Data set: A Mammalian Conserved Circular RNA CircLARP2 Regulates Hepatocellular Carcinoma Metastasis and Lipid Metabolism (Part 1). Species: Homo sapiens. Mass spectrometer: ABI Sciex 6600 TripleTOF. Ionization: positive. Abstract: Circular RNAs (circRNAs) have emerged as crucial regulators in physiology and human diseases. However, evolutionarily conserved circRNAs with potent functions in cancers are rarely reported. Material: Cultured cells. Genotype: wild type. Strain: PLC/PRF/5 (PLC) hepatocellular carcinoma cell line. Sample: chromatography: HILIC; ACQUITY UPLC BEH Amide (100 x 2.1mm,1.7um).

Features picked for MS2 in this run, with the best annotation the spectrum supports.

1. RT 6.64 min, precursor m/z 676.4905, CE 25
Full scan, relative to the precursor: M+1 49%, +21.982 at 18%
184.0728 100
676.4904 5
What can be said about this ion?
[M+H]+ of PC 28:1, C36H70NO8P (rule-based lipid annotation). Only the total of carbons and double bonds is known.
Peaks:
  676.4904: precursor
  184.0728: C5H15NO4P+

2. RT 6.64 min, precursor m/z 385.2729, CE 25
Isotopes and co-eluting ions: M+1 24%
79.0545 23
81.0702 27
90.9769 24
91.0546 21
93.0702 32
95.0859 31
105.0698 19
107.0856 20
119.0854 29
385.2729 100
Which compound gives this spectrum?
The ion is C25H37O3+.
Peaks:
  385.2729: precursor
  119.0854: C9H11+
  107.0856: C8H11+
  105.0698: C8H9+
  95.0859: C7H11+
  93.0702: C7H9+
  91.0546: C7H7+
  81.0702: C6H9+
  79.0545: C6H7+

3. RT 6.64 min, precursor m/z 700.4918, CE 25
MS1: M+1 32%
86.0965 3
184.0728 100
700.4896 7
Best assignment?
Level 3: PC 30:3 | C38H70NO8P | [M+H]+.
Peaks:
  700.4896: precursor
  184.0728: C5H15NO4P+

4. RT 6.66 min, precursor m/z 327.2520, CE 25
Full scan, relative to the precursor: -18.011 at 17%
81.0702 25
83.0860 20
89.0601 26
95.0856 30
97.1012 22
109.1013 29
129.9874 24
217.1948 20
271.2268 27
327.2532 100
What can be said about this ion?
The ion is C19H35O4+.
Peaks:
  327.2532: precursor
  271.2268: C16H31O3+ loss of C3H4O
  217.1948: C16H25+ loss of C3H10O4
  109.1013: C8H13+
  97.1012: C7H13+
  95.0856: C7H11+
  83.0860: C6H11+
  81.0702: C6H9+

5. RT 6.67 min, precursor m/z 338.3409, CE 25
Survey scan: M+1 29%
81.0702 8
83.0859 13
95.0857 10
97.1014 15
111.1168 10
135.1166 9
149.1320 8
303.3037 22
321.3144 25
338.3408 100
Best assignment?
Likely formula C22H43NO ([M+H]+, ion C22H44NO+). Class: Fatty Acyls.
Peaks:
  338.3408: precursor
  321.3144: C22H41O+ loss of NH3
  149.1320: C11H17+ loss of C11H27NO
  135.1166: C10H15+
  111.1168: C8H15+
  97.1014: C7H13+
  95.0857: C7H11+
  83.0859: C6H11+
  81.0702: C6H9+

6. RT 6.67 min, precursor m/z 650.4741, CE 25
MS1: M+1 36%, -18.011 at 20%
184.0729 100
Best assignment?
Level 3: PC 26:0 | C34H68NO8P | [M+H]+.
Peaks:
  184.0729: C5H15NO4P+

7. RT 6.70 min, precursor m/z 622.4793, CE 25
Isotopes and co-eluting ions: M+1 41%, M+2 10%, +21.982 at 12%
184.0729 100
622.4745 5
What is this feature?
[M+H]+ of PC O-25:0, C33H68NO7P.
Peaks:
  622.4745: precursor
  184.0729: C5H15NO4P+

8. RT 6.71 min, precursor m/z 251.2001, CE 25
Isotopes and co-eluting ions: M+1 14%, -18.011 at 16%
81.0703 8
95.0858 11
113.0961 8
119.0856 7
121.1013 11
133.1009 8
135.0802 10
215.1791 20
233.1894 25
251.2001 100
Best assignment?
The ion is C16H27O2+.
Peaks:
  251.2001: precursor
  233.1894: C16H25O+ loss of H2O
  215.1791: C16H23+ loss of 2 H2O
  135.0802: C9H11O+ loss of C7H16O
  133.1009: C10H13+ loss of C6H14O2
  121.1013: C9H13+ loss of C7H14O2
  119.0856: C9H11+ loss of C7H16O2
  113.0961: C7H13O+ loss of C9H14O
  95.0858: C7H11+ loss of C9H16O2
  81.0703: C6H9+ loss of C10H18O2

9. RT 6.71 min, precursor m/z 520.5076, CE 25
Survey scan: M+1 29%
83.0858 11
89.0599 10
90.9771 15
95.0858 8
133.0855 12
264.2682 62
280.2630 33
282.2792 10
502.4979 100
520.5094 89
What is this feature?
[M+H-H2O]+ of Cer 18:1;O2/16:0, C34H67NO3 (rule-based lipid annotation).
Peaks:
  520.5094: precursor
  502.4979: C34H64NO+ loss of H2O
  282.2792: C18H36NO+
  280.2630: C18H34NO+
  264.2682: C18H34N+
  95.0858: C7H11+
  83.0858: C6H11+

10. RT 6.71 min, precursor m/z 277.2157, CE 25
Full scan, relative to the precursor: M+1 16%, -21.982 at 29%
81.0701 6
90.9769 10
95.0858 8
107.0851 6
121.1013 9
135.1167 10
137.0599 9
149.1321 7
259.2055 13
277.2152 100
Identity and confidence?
The ion is C18H29O2+.
Peaks:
  277.2152: precursor
  259.2055: C18H27O+ loss of H2O
  149.1321: C11H17+ loss of C7H12O2
  137.0599: C8H9O2+ loss of C10H20
  135.1167: C10H15+ loss of C8H14O2
  121.1013: C9H13+ loss of C9H16O2
  107.0851: C8H11+ loss of C10H18O2
  95.0858: C7H11+ loss of C11H18O2
  81.0701: C6H9+ loss of C12H20O2

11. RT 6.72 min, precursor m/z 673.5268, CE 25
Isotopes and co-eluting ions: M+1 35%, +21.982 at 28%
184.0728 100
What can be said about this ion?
Likely formula C37H73N2O6P ([M+H]+, ion C37H74N2O6P+). Class: Sphingolipids.
Peaks:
  184.0728: C5H15NO4P+

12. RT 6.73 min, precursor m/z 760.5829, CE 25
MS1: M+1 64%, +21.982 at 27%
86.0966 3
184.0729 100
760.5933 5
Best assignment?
Likely formula C42H82NO8P ([M+H]+, ion C42H83NO8P+). Class: Glycerophospholipids.
Peaks:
  760.5933: precursor
  184.0729: C5H15NO4P+

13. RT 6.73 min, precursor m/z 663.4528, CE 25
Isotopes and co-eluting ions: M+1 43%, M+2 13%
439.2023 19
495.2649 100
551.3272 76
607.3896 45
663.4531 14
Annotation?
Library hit: Tris(2,4-di-tert-butylphenyl)phosphate; C42H63O4P; [M+H]+; c1c(C(C)(C)C)ccc(OP(=O)(Oc2ccc(C(C)(C)C)cc2C(C)(C)C)Oc2ccc(C(C)(C)C)cc2C(C)(C)C)c1C(C)(C)C. Compound class: Organic acids and derivatives > Organic phosphoric acids and derivatives.
Peaks:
  663.4531: precursor
  607.3896: C38H56O4P+ loss of C4H8
  551.3272: C34H48O4P+ loss of C8H16
  495.2649: C30H40O4P+ loss of C12H24
  439.2023: C26H32O4P+

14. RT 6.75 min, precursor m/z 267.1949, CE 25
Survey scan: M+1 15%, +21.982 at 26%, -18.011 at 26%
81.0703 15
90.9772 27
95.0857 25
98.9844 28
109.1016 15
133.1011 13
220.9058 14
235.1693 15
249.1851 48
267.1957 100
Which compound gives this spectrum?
The ion is C16H27O3+.
Peaks:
  267.1957: precursor
  249.1851: C16H25O2+ loss of H2O
  235.1693: C15H23O2+ loss of CH4O
  133.1011: C10H13+ loss of C6H14O3
  109.1016: C8H13+ loss of C8H14O3
  95.0857: C7H11+ loss of C9H16O3
  81.0703: C6H9+ loss of C10H18O3

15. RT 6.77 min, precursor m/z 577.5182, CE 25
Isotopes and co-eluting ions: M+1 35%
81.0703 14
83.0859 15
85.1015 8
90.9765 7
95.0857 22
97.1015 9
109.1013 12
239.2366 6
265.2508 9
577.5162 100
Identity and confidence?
The ion is C37H69O4+. Class: Glycerolipids.
Peaks:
  577.5162: precursor
  239.2366: C16H31O+
  109.1013: C8H13+
  97.1015: C7H13+
  95.0857: C7H11+
  85.1015: C6H13+
  83.0859: C6H11+
  81.0703: C6H9+

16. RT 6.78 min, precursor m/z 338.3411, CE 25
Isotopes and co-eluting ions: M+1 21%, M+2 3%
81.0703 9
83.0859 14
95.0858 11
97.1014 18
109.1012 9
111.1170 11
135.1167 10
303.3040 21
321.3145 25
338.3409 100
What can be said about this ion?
Likely formula C22H43NO ([M+H]+, ion C22H44NO+). Class: Fatty Acyls.
Peaks:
  338.3409: precursor
  321.3145: C22H41O+ loss of NH3
  303.3040: C22H39+ loss of H2O + NH3
  135.1167: C10H15+
  111.1170: C8H15+
  109.1012: C8H13+
  97.1014: C7H13+
  95.0858: C7H11+
  83.0859: C6H11+
  81.0703: C6H9+

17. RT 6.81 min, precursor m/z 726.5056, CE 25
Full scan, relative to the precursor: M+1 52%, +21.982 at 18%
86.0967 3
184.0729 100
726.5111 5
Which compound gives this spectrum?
Level 3: PC 32:4 | C40H72NO8P | [M+H]+.
Peaks:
  726.5111: precursor
  184.0729: C5H15NO4P+

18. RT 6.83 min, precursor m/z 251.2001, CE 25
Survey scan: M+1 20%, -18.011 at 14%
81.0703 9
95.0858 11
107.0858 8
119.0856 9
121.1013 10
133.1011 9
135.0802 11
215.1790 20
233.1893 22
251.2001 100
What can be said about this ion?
The ion is C16H27O2+.
Peaks:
  251.2001: precursor
  233.1893: C16H25O+ loss of H2O
  215.1790: C16H23+ loss of 2 H2O
  135.0802: C9H11O+ loss of C7H16O
  133.1011: C10H13+ loss of C6H14O2
  121.1013: C9H13+ loss of C7H14O2
  119.0856: C9H11+ loss of C7H16O2
  107.0858: C8H11+ loss of C8H16O2
  95.0858: C7H11+ loss of C9H16O2
  81.0703: C6H9+ loss of C10H18O2

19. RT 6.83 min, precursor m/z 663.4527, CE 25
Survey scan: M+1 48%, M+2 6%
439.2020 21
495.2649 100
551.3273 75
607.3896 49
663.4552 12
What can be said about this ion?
Neutral formula C42H63O4P ([M+H]+); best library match Tris(2,4-di-tert-butylphenyl)phosphate, SMILES CC(C)(C)c1ccc(OP(=O)(Oc2ccc(C(C)(C)C)cc2C(C)(C)C)Oc2ccc(C(C)(C)C)cc2C(C)(C)C)c(C(C)(C)C)c1. Compound class: Organic acids and derivatives / Organic phosphoric acids and derivatives.
Peaks:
  663.4552: precursor
  607.3896: C38H56O4P+ loss of C4H8
  551.3273: C34H48O4P+ loss of C8H16
  495.2649: C30H40O4P+ loss of C12H24

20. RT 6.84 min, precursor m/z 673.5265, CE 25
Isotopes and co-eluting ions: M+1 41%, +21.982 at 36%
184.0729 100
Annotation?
[M+H]+ of SM 32:2;O2, C37H73N2O6P (rule-based lipid annotation).
Peaks:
  184.0729: C5H15NO4P+
